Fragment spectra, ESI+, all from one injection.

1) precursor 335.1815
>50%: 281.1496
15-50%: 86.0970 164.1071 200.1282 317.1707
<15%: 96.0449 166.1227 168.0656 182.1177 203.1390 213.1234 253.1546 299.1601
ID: C14H27N2O7+; most likely C14H26N2O7 as [M+H]+. No structure assigned. Eluted at 0.7 min.
Annotated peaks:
86.0970 = C5H12N+
96.0449 = C5H6NO+
164.1071 = C10H14NO+ loss of C4H13NO6
166.1227 = C10H16NO+ loss of C4H11NO6
168.0656 = C8H10NO3+ loss of C6H17NO4
182.1177 = C10H16NO2+ loss of C4H11NO5
200.1282 = C10H18NO3+ loss of C4H9NO4
203.1390 = C9H19N2O3+ loss of C5H8O4
213.1234 = C10H17N2O3+ loss of C4H10O4
253.1546 = C13H21N2O3+ loss of CH6O4
281.1496 = C14H21N2O4+ loss of 3 H2O
299.1601 = C14H23N2O5+ loss of 2 H2O
317.1707 = C14H25N2O6+ loss of H2O

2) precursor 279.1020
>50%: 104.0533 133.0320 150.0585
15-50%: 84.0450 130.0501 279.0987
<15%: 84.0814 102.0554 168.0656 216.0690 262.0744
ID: C10H18N2O5S, seen as [M+H]+. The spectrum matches gamma-Glutamylmethionine, C(N)(CCC(=O)NC(CCSC)C(=O)O)C(=O)O (MSI level 2). Class: Organic acids and derivatives / Carboxylic acids and derivatives. Eluted at 0.7 min.
Annotated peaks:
84.0450 = C4H6NO+ loss of C6H13NO4S
102.0554 = C4H8NO2+ (piece *CCC(N)C(=O)O)
104.0533 = C4H10NS+ loss of C6H9NO5
130.0501 = C5H8NO3+ (piece *C(=O)CCC(N)C(=O)O)
133.0320 = C5H9O2S+ (piece *C(CCSC)C(=O)O)
150.0585 = C5H12NO2S+ (piece *NC(CCSC)C(=O)O)
168.0656 = C8H10NO3+ loss of C2H9NO2S
216.0690 = C9H14NO3S+ loss of CH5NO2
262.0744 = C10H16NO5S+ loss of NH3
279.0987 = precursor

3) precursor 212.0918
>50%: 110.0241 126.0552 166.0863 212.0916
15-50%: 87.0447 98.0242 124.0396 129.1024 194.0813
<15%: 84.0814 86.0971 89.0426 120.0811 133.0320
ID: Composition C10H14NO4+; not identified further. Eluted at 0.8 min.
Annotated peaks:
84.0814 = C5H10N+ loss of C5H4O4
87.0447 = C4H7O2+ loss of C6H7NO2
98.0242 = C4H4NO2+ loss of C6H10O2
110.0241 = C5H4NO2+ loss of C5H10O2
120.0811 = C8H10N+ loss of C2H4O4
124.0396 = C6H6NO2+ loss of C4H8O2
126.0552 = C6H8NO2+ loss of C4H6O2
166.0863 = C9H12NO2+ loss of CH2O2
194.0813 = C10H12NO3+ loss of H2O
212.0916 = precursor

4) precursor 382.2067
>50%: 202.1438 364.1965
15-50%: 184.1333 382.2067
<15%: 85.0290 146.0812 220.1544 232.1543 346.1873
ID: C16H32NO9+; most likely C16H31NO9 as [M+H]+. No structure assigned. Likely class: Organooxygen compounds. Eluted at 0.7 min.
Annotated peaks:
85.0290 = C4H5O2+
146.0812 = C6H12NO3+
184.1333 = C10H18NO2+ loss of C6H14O7
202.1438 = C10H20NO3+ loss of C6H12O6
220.1544 = C10H22NO4+ loss of C6H10O5
232.1543 = C11H22NO4+ loss of C5H10O5
346.1873 = C16H28NO7+ loss of 2 H2O
364.1965 = C16H30NO8+ loss of H2O
382.2067 = precursor

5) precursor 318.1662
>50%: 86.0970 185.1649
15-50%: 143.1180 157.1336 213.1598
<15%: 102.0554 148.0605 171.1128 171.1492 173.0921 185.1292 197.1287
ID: C13H24N3O6+; most likely C13H23N3O6 as [M+H]+. No structure assigned. Likely class: Polypeptides. Eluted at 0.7 min.
Annotated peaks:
86.0970 = C5H12N+
102.0554 = C4H8NO2+
143.1180 = C7H15N2O+ loss of C6H9NO5
148.0605 = C5H10NO4+ loss of C8H14N2O2
157.1336 = C8H17N2O+ loss of C5H7NO5
171.1128 = C8H15N2O2+ loss of C5H9NO4
171.1492 = C9H19N2O+ loss of C4H5NO5
173.0921 = C7H13N2O3+ loss of C6H11NO3
185.1292 = C9H17N2O2+ loss of C4H7NO4
185.1649 = C10H21N2O+ loss of C3H3NO5
197.1287 = C10H17N2O2+ loss of C3H7NO4
213.1598 = C11H21N2O2+ loss of C2H3NO4

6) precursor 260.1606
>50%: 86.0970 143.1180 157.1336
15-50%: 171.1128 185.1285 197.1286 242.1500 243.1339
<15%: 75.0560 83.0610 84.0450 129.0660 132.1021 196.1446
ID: C11H22N3O4+; most likely C11H21N3O4 as [M+H]+. No structure assigned. Likely class: Carboxylic acids and derivatives. Eluted at 0.7 min.
Annotated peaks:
75.0560 = C2H7N2O+ loss of C9H15NO3
83.0610 = C4H7N2+ loss of C7H15NO4
84.0450 = C4H6NO+ loss of C7H16N2O3
86.0970 = C5H12N+ loss of C6H10N2O4
129.0660 = C5H9N2O2+ loss of C6H13NO2
132.1021 = C6H14NO2+ loss of C5H8N2O2
143.1180 = C7H15N2O+ loss of C4H7NO3
157.1336 = C8H17N2O+ loss of C3H5NO3
171.1128 = C8H15N2O2+ loss of C3H7NO2
185.1285 = C9H17N2O2+ loss of C2H5NO2
196.1446 = C10H18N3O+ loss of CH2O2 + H2O
197.1286 = C10H17N2O2+ loss of CH5NO2
242.1500 = C11H20N3O3+ loss of H2O
243.1339 = C11H19N2O4+ loss of NH3

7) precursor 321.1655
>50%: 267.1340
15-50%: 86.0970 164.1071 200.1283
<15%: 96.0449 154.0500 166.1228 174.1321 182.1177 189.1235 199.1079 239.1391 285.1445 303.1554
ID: C13H25N2O7+; most likely C13H24N2O7 as [M+H]+. No structure assigned. Eluted at 0.7 min.
Annotated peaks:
86.0970 = C5H12N+
96.0449 = C5H6NO+
154.0500 = C7H8NO3+ loss of C6H17NO4
164.1071 = C10H14NO+ loss of C3H11NO6
166.1228 = C10H16NO+ loss of C3H9NO6
182.1177 = C10H16NO2+ loss of C3H9NO5
189.1235 = C8H17N2O3+ loss of C5H8O4
199.1079 = C9H15N2O3+ loss of C4H10O4
200.1283 = C10H18NO3+ loss of C3H7NO4
239.1391 = C12H19N2O3+ loss of CH6O4
267.1340 = C13H19N2O4+ loss of 3 H2O
285.1445 = C13H21N2O5+ loss of 2 H2O
303.1554 = C13H23N2O6+ loss of H2O

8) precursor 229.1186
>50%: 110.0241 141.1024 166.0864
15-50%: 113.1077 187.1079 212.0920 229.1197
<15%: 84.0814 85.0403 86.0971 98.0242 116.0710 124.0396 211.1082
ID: Composition C10H17N2O4+; not identified further. Likely class: Carboxylic acids and derivatives. Eluted at 0.8 min.
Annotated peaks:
84.0814 = C5H10N+ loss of C5H7NO4
85.0403 = C3H5N2O+ loss of C7H12O3
86.0971 = C5H12N+ loss of C5H5NO4
98.0242 = C4H4NO2+ loss of C6H13NO2
110.0241 = C5H4NO2+ loss of C5H13NO2
113.1077 = C6H13N2+ loss of C4H4O4
116.0710 = C5H10NO2+ loss of C5H7NO2
124.0396 = C6H6NO2+ loss of C4H11NO2
141.1024 = C7H13N2O+ loss of C3H4O3
166.0864 = C9H12NO2+ loss of CH5NO2
187.1079 = C8H15N2O3+ loss of C2H2O
211.1082 = C10H15N2O3+ loss of H2O
212.0920 = C10H14NO4+ loss of NH3
229.1197 = precursor

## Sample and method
Source: Mus musculus
Acquired on: Q Exactive
Preparation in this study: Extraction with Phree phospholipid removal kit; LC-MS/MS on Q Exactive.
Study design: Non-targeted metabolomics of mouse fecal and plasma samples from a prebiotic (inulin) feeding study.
Extract: Phree phospholipid removal kit
Treatment: inulin prebiotic
Material: feces
Project: Plasma and Fecal Samples
MassIVE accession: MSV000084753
